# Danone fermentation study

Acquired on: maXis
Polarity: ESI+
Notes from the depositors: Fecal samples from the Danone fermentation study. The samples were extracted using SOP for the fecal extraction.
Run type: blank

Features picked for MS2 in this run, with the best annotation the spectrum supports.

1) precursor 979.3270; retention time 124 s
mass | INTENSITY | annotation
125.0589 | 0.01 | 
185.0805 | 0.07 | C9H13O4+
186.0808 | 0.02 | 
219.0174 | 0.01 | 
227.0935 | 0.01 | 
268.0679 | 0.01 | 
275.0713 | 0.01 | 
351.1003 | 0.01 | 
403.0849 | 0.01 | 
406.1090 | 0.01 | 
453.1211 | 0.01 | 
479.1730 | 0.01 | 
493.7561 | 0.01 | 
496.1885 | 0.01 | 
498.1483 | 0.20 | 
498.6548 | 0.05 | 
499.1575 | 0.02 | 
501.1592 | 1.00 | 
502.1588 | 0.19 | 
503.1616 | 0.04 | 
504.1614 | 0.02 | 
517.1083 | 0.01 | 
518.1352 | 0.01 | 
737.2309 | 0.09 | 
737.6198 | 0.01 | 
737.7377 | 0.05 | 
738.2437 | 0.03 | 
738.7274 | 0.02 | 
-> The ion is C40H60NaO26+. Confidence 0.97.

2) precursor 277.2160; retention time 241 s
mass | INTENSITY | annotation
79.0536 | 0.08 | C6H7+ loss of C12H22O2
83.0853 | 0.04 | C6H11+ loss of C12H18O2
93.0703 | 0.05 | C7H9+ loss of C11H20O2
95.0855 | 0.08 | C7H11+ loss of C11H18O2
97.0651 | 0.08 | C6H9O+ loss of C12H20O
99.0808 | 0.05 | C6H11O+ loss of C12H18O
107.0846 | 0.08 | C8H11+ loss of C10H18O2
111.0802 | 0.07 | C7H11O+ loss of C11H18O
119.0866 | 0.04 | 
121.0680 | 0.03 | 
121.0971 | 0.07 | 
125.0916 | 0.03 | 
133.0984 | 0.05 | 
135.1160 | 0.15 | C10H15+ loss of C8H14O2
136.1209 | 0.06 | 
145.1008 | 0.03 | C11H13+ loss of C7H16O2
147.0802 | 0.04 | C10H11O+ loss of C8H18O
147.1160 | 0.08 | C11H15+ loss of C7H14O2
149.1262 | 0.05 | 
151.1115 | 0.08 | C10H15O+ loss of C8H14O
161.1352 | 0.06 | 
163.1124 | 0.05 | C11H15O+ loss of C7H14O
165.0887 | 0.04 | 
199.1479 | 0.05 | C15H19+ loss of C3H10O2
221.1510 | 0.06 | 
241.1948 | 0.07 | C18H25+ loss of 2 H2O
259.2032 | 0.13 | 
277.2152 | 1.00 | precursor
-> The ion is C18H29O2+. Confidence 1.00.

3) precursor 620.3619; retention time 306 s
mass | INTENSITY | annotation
125.0917 | 0.07 | 
153.0932 | 0.11 | 
171.1022 | 0.11 | C9H15O3+
189.1125 | 0.11 | C9H17O4+
190.1164 | 0.09 | 
211.0949 | 0.09 | 
227.1274 | 0.51 | C12H19O4+
245.1412 | 0.21 | C15H19NO2+•
307.1906 | 0.22 | C18H27O4+
323.1889 | 0.16 | C21H25NO2+•
324.1461 | 0.08 | 
337.1011 | 0.13 | 
393.9650 | 0.11 | 
397.1648 | 0.09 | 
397.2195 | 0.43 | C21H33O7+
398.2302 | 0.14 | C21H34O7+•
411.2082 | 0.08 | 
415.2324 | 1.00 | C21H35O8+
416.2318 | 0.16 | 
433.2369 | 0.09 | 
437.2170 | 0.25 | 
549.3103 | 0.10 | 
567.3122 | 0.34 | 
569.2355 | 0.08 | 
585.3287 | 0.60 | C30H49O11+ loss of H2O + NH3
586.3230 | 0.20 | C29H48NO11+ loss of CH6O
617.3240 | 0.18 | 
617.3831 | 0.19 | 
-> The ion is C30H54NO12+. Confidence 0.93.

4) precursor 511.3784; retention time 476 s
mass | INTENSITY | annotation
81.0690 | 0.14 | C6H9+
119.0875 | 0.18 | 
121.1009 | 0.14 | C9H13+
122.0995 | 0.10 | 
123.1159 | 0.16 | C9H15+
133.0997 | 0.39 | 
147.1176 | 0.15 | C11H15+
159.1162 | 0.18 | C12H15+
161.1331 | 0.11 | C12H17+
173.1330 | 0.20 | C13H17+
175.1465 | 0.18 | 
177.1622 | 0.31 | 
187.1480 | 0.13 | C14H19+
189.1630 | 0.55 | C14H21+
191.1794 | 0.56 | C14H23+
201.1629 | 0.38 | C15H21+
203.1788 | 1.00 | C15H23+
204.1862 | 0.18 | C15H24+•
217.1992 | 0.20 | 
249.1866 | 0.12 | 
263.2040 | 0.35 | 
391.3355 | 0.20 | C29H43+ loss of C4H8O4
451.3575 | 0.64 | C31H47O2+ loss of C2H4O2
452.3653 | 0.14 | C31H48O2+•
453.3731 | 0.25 | C31H49O2+ loss of C2H2O2
508.5809 | 0.16 | 
509.3824 | 0.28 | 
509.5818 | 0.12 | 
-> The ion is C33H51O4+. Confidence 1.00.

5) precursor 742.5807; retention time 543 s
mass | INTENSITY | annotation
81.0292 | 0.07 | 
87.0431 | 0.08 | C4H7O2+
117.0882 | 0.06 | 
157.1239 | 0.09 | 
173.1155 | 0.04 | 
175.1277 | 0.05 | 
233.2217 | 0.07 | 
245.2330 | 0.06 | 
250.2492 | 0.19 | 
262.2527 | 1.00 | C18H32N+
263.2543 | 0.22 | 
280.2648 | 0.16 | 
281.2737 | 0.05 | 
286.8617 | 0.05 | 
299.0520 | 0.06 | 
300.0653 | 0.06 | 
306.2846 | 0.09 | 
544.5098 | 0.15 | C36H66NO2+ loss of C6H14O7
545.5018 | 0.08 | 
546.5166 | 0.04 | 
562.5203 | 0.41 | C36H68NO3+ loss of C6H12O6
563.5154 | 0.11 | C40H67O+ loss of C2H13NO8
724.5754 | 0.34 | C42H78NO8+ loss of H2O
725.5753 | 0.20 | C42H79NO8+•
739.5648 | 0.13 | 
740.5163 | 0.06 | 
740.5685 | 0.05 | 
742.5862 | 0.09 | precursor
-> C42H80NO9+; most likely C42H79NO9 as [M+H]+. No structure assigned. Confidence 0.93.
